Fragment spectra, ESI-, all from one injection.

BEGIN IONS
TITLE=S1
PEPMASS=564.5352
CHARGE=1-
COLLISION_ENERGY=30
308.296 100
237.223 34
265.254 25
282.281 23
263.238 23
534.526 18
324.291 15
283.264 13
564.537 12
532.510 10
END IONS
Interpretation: Lipid Cer 36:1;O2 (C36H71NO3, [M-H]-), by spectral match. Compound class: ceramide. It comes off at 1307 s.
Peaks:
564.537 precursor
534.526 C35H68NO2- (loss of CH2O)
532.510 C35H66NO2- (loss of CH4O)
324.291 C20H38NO2-
308.296 C20H38NO-
283.264 C18H35O2-
282.281 C18H36NO-
265.254 C18H33O-
263.238 C18H31O-
237.223 C16H29O-

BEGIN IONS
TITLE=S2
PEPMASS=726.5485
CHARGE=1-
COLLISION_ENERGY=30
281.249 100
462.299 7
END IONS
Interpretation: [M-H]- of PE O-36:3, C41H78NO7P. Estimated probability 0.98. It comes off at 1283 s.
Peaks:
462.299 C23H45NO6P-
281.249 C18H33O2-

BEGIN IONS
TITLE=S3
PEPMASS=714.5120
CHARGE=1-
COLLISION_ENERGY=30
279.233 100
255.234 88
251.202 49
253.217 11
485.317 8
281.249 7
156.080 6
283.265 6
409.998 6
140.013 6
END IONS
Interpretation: Ion C39H73NO8P-, likely [M-H]- of C39H74NO8P; structure open. Likely class: Glycerophospholipids. Estimated probability 0.98. It comes off at 1185 s.
Peaks:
283.265 C18H35O2-
281.249 C18H33O2-
279.233 C18H31O2-
255.234 C16H31O2-
253.217 C16H29O2-
251.202 C16H27O2-
156.080 C4H15NO3P-
140.013 C2H7NO4P-

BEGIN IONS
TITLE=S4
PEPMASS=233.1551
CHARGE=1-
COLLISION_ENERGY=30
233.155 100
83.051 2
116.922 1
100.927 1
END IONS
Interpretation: The ion is C15H21O2-. Estimated probability 0.98. It comes off at 1177 s.
Peaks:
233.155 precursor
83.051 C5H7O-

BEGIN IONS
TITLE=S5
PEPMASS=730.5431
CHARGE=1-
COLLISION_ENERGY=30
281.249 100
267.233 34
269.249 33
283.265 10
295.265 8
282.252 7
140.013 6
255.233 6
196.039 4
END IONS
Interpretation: PE 17:0_18:1, C40H78NO8P, [M-H]-; phosphatidylethanolamine by its class-specific fragments. Chain lengths come from the fragments; sn-positions and double-bond positions are open. It comes off at 1283 s.
Peaks:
295.265 C19H35O2-
283.265 C18H35O2-
281.249 C18H33O2-
269.249 C17H33O2-
267.233 C17H31O2-
255.233 C16H31O2-
196.039 C5H11NO5P-
140.013 C2H7NO4P-

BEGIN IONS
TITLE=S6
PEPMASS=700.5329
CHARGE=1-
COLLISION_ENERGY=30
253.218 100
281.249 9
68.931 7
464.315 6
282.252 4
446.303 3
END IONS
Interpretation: Ion C39H75NO7P-, likely [M-H]- of C39H76NO7P; structure open. Likely class: Glycerophospholipids. Estimated probability 0.99. It comes off at 1194 s.
Peaks:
464.315 C23H47NO6P-
281.249 C18H33O2-
253.218 C16H29O2-

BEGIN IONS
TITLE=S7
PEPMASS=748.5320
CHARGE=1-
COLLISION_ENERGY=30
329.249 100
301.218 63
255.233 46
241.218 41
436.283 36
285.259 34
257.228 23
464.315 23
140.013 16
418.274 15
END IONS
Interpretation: Ion C43H75NO7P-, likely [M-H]- of C43H76NO7P; structure open. Likely class: Glycerophospholipids. Estimated probability 0.97. It comes off at 1212 s.
Peaks:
464.315 C23H47NO6P-
436.283 C21H43NO6P-
418.274 C21H41NO5P-
329.249 C22H33O2-
301.218 C20H29O2-
285.259 C21H33-
257.228 C19H29-
255.233 C16H31O2-
241.218 C15H29O2-
140.013 C2H7NO4P-

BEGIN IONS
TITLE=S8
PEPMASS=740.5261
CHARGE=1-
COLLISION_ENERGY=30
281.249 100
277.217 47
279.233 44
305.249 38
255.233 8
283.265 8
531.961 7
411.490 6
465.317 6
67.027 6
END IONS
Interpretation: phosphatidylethanolamine; PE 18:1_18:2; C41H76NO8P; [M-H]-. It comes off at 1193 s.
Peaks:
305.249 C20H33O2-
283.265 C18H35O2-
281.249 C18H33O2-
279.233 C18H31O2-
277.217 C18H29O2-
255.233 C16H31O2-

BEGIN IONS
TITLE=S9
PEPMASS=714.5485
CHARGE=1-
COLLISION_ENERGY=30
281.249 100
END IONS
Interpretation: Ion C40H77NO7P-, likely [M-H]- of C40H78NO7P; structure open. Likely class: Glycerophospholipids. Estimated probability 0.97. It comes off at 1307 s.
Peaks:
281.249 C18H33O2-

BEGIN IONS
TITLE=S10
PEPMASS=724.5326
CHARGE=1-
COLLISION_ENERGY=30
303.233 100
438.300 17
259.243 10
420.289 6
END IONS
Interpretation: Ion C41H75NO7P-, likely [M-H]- of C41H76NO7P; structure open. Likely class: Glycerophospholipids. Estimated probability 1.00. It comes off at 1186 s.
Peaks:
438.300 C21H45NO6P-
420.289 C21H43NO5P-
303.233 C20H31O2-
259.243 C19H31-

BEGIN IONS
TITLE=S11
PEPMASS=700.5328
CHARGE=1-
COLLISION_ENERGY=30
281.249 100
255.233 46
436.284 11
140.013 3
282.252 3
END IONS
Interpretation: Ion C39H75NO7P-, likely [M-H]- of C39H76NO7P; structure open. Likely class: Glycerophospholipids. Estimated probability 0.99. It comes off at 1275 s.
Peaks:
436.284 C21H43NO6P-
281.249 C18H33O2-
255.233 C16H31O2-

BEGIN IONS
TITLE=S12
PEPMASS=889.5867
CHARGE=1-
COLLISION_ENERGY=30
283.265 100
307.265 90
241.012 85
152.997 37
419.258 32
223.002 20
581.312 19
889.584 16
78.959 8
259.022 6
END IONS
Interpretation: Ion C47H86O13P-, likely [M-H]- of C47H87O13P; structure open. Likely class: Glycerophospholipids. Estimated probability 1.00. It comes off at 1271 s.
Peaks:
889.584 precursor
581.312 C27H50O11P-
307.265 C20H35O2-
283.265 C18H35O2-
259.022 C6H12O9P-
241.012 C6H10O8P-
223.002 C6H8O7P-
152.997 C3H6O5P-
78.959 O3P-

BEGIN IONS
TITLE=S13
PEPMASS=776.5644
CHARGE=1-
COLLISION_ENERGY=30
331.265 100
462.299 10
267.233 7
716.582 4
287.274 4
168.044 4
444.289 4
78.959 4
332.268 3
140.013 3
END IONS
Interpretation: Ion C45H79NO7P-, likely [M-H]- of C45H80NO7P; structure open. Likely class: Glycerophospholipids. Estimated probability 0.97. It comes off at 1238 s.
Peaks:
462.299 C23H45NO6P-
331.265 C22H35O2-
267.233 C17H31O2-

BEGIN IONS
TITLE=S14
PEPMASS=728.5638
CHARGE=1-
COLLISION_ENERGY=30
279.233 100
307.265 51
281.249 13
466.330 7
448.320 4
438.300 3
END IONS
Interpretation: [M-H]- of PE O-36:2, C41H80NO7P; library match, given at the level the spectrum supports. Only the total of carbons and double bonds is known. Class: ether phosphatidylethanolamine. It comes off at 1317 s.
Peaks:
466.330 C23H49NO6P-
448.320 C23H47NO5P-
307.265 C20H35O2-
281.249 C18H33O2-
279.233 C18H31O2-

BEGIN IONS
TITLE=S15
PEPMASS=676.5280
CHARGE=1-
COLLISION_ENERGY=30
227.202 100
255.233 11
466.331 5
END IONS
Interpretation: [M-H]- of PE O-32:0, C37H76NO7P. Estimated probability 0.96. It comes off at 1169 s.
Peaks:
466.331 C23H49NO6P-
255.233 C16H31O2-
227.202 C14H27O2-

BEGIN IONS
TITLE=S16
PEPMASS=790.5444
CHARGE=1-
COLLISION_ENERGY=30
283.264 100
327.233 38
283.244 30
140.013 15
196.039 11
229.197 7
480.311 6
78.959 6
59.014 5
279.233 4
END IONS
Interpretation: Ion C45H77NO8P-, likely [M-H]- of C45H78NO8P; structure open. Likely class: Glycerophospholipids. Estimated probability 0.98. It comes off at 1197 s.
Peaks:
327.233 C22H31O2-
283.264 C18H35O2-
283.244 C21H31-
279.233 C18H31O2-
229.197 C17H25-
196.039 C5H11NO5P-
140.013 C2H7NO4P-
78.959 O3P-
59.014 C2H3O2-

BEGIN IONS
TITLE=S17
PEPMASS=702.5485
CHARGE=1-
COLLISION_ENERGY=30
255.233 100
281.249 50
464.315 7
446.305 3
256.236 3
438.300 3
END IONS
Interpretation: Ion C39H77NO7P-, likely [M-H]- of C39H78NO7P; structure open. Likely class: Glycerophospholipids. Estimated probability 0.95. It comes off at 1292 s.
Peaks:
464.315 C23H47NO6P-
281.249 C18H33O2-
255.233 C16H31O2-

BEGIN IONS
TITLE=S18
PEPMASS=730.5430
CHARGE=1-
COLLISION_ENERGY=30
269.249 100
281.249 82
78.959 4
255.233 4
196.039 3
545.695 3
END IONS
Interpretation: PE 17:0_18:1, C40H78NO8P, [M-H]-; phosphatidylethanolamine by its class-specific fragments. It comes off at 1249 s.
Peaks:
281.249 C18H33O2-
269.249 C17H33O2-
78.959 O3P-

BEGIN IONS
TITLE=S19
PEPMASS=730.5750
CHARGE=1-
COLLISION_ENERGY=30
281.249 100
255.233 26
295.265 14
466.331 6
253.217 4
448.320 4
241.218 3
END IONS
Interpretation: [M-H]- of PE O-36:1, C41H82NO7P. Estimated probability 0.95. It comes off at 1274 s.
Peaks:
466.331 C23H49NO6P-
295.265 C19H35O2-
281.249 C18H33O2-
255.233 C16H31O2-
253.217 C16H29O2-

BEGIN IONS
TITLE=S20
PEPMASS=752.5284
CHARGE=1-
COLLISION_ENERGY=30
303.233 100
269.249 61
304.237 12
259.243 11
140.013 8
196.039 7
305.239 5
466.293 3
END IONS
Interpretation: Ion C42H75NO8P-, likely [M-H]- of C42H76NO8P; structure open. Likely class: Glycerophospholipids. Estimated probability 0.99. It comes off at 1177 s.
Peaks:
303.233 C20H31O2-
269.249 C17H33O2-
259.243 C19H31-
196.039 C5H11NO5P-
140.013 C2H7NO4P-

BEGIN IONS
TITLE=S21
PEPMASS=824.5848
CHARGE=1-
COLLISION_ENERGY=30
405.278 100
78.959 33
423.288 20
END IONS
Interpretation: The ion is C46H83NO9P-. Likely class: Glycerophospholipids. Estimated probability 0.99. It comes off at 1287 s.
Peaks:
423.288 C21H44O6P-
405.278 C21H42O5P-
78.959 O3P-

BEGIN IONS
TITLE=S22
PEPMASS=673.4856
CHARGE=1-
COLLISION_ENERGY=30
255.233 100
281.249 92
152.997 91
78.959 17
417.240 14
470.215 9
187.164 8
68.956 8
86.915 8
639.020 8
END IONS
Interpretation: Ion C37H70O8P-, likely [M-H]- of C37H71O8P; structure open. Likely class: Glycerophospholipids. Estimated probability 0.96. It comes off at 1243 s.
Peaks:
417.240 C21H38O6P-
281.249 C18H33O2-
255.233 C16H31O2-
152.997 C3H6O5P-
78.959 O3P-

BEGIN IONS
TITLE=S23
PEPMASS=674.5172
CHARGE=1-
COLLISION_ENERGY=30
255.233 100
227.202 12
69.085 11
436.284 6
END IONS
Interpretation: Ion C37H73NO7P-, likely [M-H]- of C37H74NO7P; structure open. Likely class: Glycerophospholipids. Estimated probability 0.94. It comes off at 1287 s.
Peaks:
436.284 C21H43NO6P-
255.233 C16H31O2-
227.202 C14H27O2-

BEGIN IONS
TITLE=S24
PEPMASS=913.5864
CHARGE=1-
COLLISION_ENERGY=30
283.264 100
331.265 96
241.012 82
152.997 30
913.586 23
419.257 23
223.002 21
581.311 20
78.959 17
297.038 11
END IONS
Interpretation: Ion C49H86O13P-, likely [M-H]- of C49H87O13P; structure open. Likely class: Glycerophospholipids. Estimated probability 1.00. It comes off at 1216 s.
Peaks:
913.586 precursor
581.311 C27H50O11P-
419.257 C21H40O6P-
331.265 C22H35O2-
297.038 C9H14O9P-
283.264 C18H35O2-
241.012 C6H10O8P-
223.002 C6H8O7P-
152.997 C3H6O5P-
78.959 O3P-

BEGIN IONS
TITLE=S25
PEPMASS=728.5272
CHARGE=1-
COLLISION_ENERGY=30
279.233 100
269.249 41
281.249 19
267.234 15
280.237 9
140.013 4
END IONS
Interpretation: [M-H]- of PE 35:2, C40H76NO8P (rule-based lipid annotation). It comes off at 1209 s.
Peaks:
281.249 C18H33O2-
279.233 C18H31O2-
269.249 C17H33O2-
267.234 C17H31O2-

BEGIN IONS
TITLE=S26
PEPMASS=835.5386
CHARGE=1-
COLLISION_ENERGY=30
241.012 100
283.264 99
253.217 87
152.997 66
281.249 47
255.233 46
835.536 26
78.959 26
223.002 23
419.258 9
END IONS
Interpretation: Level 3: PI 34:1 | C43H81O13P | [M-H]-. Sum composition; the individual chains are not resolved. It comes off at 1180 s.
Peaks:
835.536 precursor
283.264 C18H35O2-
281.249 C18H33O2-
255.233 C16H31O2-
253.217 C16H29O2-
241.012 C6H10O8P-
223.002 C6H8O7P-
152.997 C3H6O5P-
78.959 O3P-

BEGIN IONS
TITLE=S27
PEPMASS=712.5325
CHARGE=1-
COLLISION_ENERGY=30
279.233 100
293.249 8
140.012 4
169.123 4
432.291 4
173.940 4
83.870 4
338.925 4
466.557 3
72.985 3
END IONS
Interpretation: Ion C40H75NO7P-, likely [M-H]- of C40H76NO7P; structure open. Likely class: Glycerophospholipids. Estimated probability 0.94. It comes off at 1252 s.
Peaks:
293.249 C19H33O2-
279.233 C18H31O2-
140.012 C2H7NO4P-

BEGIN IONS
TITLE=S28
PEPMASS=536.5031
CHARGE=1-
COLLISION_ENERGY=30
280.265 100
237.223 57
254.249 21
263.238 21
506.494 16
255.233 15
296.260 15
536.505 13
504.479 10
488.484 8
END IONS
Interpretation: C34H67NO3, seen as [M-H]-: Cer 34:1;O2. Belongs to ceramide. It comes off at 1194 s.
Peaks:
536.505 precursor
506.494 C33H64NO2- (loss of CH2O)
504.479 C33H62NO2- (loss of CH4O)
488.484 C33H62NO- (loss of CH4O2)
296.260 C18H34NO2-
280.265 C18H34NO-
263.238 C18H31O-
255.233 C16H31O2-
254.249 C16H32NO-
237.223 C16H29O-

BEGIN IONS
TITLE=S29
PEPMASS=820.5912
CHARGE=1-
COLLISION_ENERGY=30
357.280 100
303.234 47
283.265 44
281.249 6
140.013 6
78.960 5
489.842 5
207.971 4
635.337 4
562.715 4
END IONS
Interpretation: Ion C47H83NO8P-, likely [M-H]- of C47H84NO8P; structure open. Likely class: Glycerophospholipids. Estimated probability 0.97. It comes off at 1301 s.
Peaks:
357.280 C24H37O2-
303.234 C20H31O2-
283.265 C18H35O2-
281.249 C18H33O2-
140.013 C2H7NO4P-
78.960 O3P-

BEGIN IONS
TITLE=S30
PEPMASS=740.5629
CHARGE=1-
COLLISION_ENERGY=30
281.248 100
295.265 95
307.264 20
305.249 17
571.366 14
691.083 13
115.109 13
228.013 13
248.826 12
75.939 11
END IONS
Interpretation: Ion C42H79NO7P-, likely [M-H]- of C42H80NO7P; structure open. Likely class: Glycerophospholipids. Estimated probability 0.95. It comes off at 1317 s.
Peaks:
571.366 C30H54NO7P-•
307.264 C20H35O2-
305.249 C20H33O2-
295.265 C19H35O2-
281.248 C18H33O2-

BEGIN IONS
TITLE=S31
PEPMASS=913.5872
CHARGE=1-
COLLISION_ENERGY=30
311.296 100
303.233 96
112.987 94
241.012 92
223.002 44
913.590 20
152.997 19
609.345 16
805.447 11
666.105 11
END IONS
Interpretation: The ion is C49H86O13P-. Likely class: Glycerophospholipids. Estimated probability 1.00. It comes off at 1252 s.
Peaks:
913.590 precursor
311.296 C20H39O2-
303.233 C20H31O2-
241.012 C6H10O8P-
223.002 C6H8O7P-

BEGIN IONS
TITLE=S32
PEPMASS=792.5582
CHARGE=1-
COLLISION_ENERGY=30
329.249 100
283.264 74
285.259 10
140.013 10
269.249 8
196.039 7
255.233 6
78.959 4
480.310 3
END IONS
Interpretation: PE 18:0_22:5, C45H80NO8P, [M-H]-; phosphatidylethanolamine by its class-specific fragments. Chain lengths come from the fragments; sn-positions and double-bond positions are open. It comes off at 1230 s.
Peaks:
329.249 C22H33O2-
285.259 C21H33-
283.264 C18H35O2-
269.249 C17H33O2-
255.233 C16H31O2-
196.039 C5H11NO5P-
140.013 C2H7NO4P-
78.959 O3P-

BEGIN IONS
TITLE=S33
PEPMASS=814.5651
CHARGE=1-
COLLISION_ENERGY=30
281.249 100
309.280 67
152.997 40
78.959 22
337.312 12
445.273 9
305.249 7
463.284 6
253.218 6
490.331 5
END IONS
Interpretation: The ion is C44H81NO10P-. Likely class: Glycerophospholipids. Estimated probability 0.99. It comes off at 1249 s.
Peaks:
490.331 C25H49NO6P-
463.284 C23H44O7P-
445.273 C23H42O6P-
337.312 C22H41O2-
309.280 C20H37O2-
305.249 C20H33O2-
281.249 C18H33O2-
253.218 C16H29O2-
152.997 C3H6O5P-
78.959 O3P-

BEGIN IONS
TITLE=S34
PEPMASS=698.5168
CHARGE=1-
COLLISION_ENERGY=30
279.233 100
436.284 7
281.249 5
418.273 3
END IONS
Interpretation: Ion C39H73NO7P-, likely [M-H]- of C39H74NO7P; structure open. Likely class: Glycerophospholipids. Estimated probability 0.99. It comes off at 1206 s.
Peaks:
436.284 C21H43NO6P-
281.249 C18H33O2-
279.233 C18H31O2-

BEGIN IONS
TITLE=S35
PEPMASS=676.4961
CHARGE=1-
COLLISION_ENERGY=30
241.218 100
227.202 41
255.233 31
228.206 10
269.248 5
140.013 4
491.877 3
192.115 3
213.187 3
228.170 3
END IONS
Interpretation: [M-H]- of PE 15:0_16:0, C36H72NO8P (rule-based lipid annotation). Branching and the place of the chain on the backbone are not determined. It comes off at 1184 s.
Peaks:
269.248 C17H33O2-
255.233 C16H31O2-
241.218 C15H29O2-
227.202 C14H27O2-
140.013 C2H7NO4P-

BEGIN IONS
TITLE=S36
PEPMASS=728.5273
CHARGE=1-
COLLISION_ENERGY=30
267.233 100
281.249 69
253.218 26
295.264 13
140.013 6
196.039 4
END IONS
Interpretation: PE 17:1_18:1, C40H76NO8P, [M-H]-; phosphatidylethanolamine by its class-specific fragments. Double-bond positions are not determined. It comes off at 1173 s.
Peaks:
295.264 C19H35O2-
281.249 C18H33O2-
267.233 C17H31O2-
253.218 C16H29O2-
196.039 C5H11NO5P-
140.013 C2H7NO4P-

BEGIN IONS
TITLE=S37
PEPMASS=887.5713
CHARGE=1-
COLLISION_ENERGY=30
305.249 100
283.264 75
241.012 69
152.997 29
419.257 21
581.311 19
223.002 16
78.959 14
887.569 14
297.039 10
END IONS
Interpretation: Ion C47H84O13P-, likely [M-H]- of C47H85O13P; structure open. Likely class: Glycerophospholipids. Estimated probability 1.00. It comes off at 1224 s.
Peaks:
887.569 precursor
581.311 C27H50O11P-
419.257 C21H40O6P-
305.249 C20H33O2-
297.039 C9H14O9P-
283.264 C18H35O2-
241.012 C6H10O8P-
223.002 C6H8O7P-
152.997 C3H6O5P-
78.959 O3P-

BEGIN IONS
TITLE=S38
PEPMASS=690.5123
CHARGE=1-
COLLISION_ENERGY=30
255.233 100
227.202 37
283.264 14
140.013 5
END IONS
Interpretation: Ion C37H73NO8P-, likely [M-H]- of C37H74NO8P; structure open. Likely class: Glycerophospholipids. Estimated probability 0.99. It comes off at 1238 s.
Peaks:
283.264 C18H35O2-
255.233 C16H31O2-
227.202 C14H27O2-
140.013 C2H7NO4P-

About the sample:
Source: Homo sapiens
Instrument: Thermo Q Exactive Orbitrap
Extract: methanol/MTBE/water lipid extraction (upper MTBE phase)
Material: pancreatic cancer cells
Strain: MiaPaCa-2
This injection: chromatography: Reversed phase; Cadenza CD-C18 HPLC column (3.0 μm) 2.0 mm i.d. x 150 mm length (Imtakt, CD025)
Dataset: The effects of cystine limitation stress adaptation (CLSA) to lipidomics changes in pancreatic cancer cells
